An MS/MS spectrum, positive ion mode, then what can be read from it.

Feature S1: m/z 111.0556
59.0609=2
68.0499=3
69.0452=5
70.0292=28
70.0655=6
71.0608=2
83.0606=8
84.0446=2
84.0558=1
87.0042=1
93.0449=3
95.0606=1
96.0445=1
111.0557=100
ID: The ion is C5H7N2O+. Estimated probability 1.00. Eluted at 7.7 min.
Peak assignments: 111.0557 C5H7N2O+ (precursor); 93.0449 C5H5N2+; 84.0446 C4H6NO+; 83.0606 C4H7N2+; 70.0292 C3H4NO+; 69.0452 C3H5N2+; 68.0499 C4H6N+

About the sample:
Organism: Mus musculus
MS platform: Q-Exactive
Material: feces
Genotype: Apoe knockout
Title: ApoEKO IHC mousegut
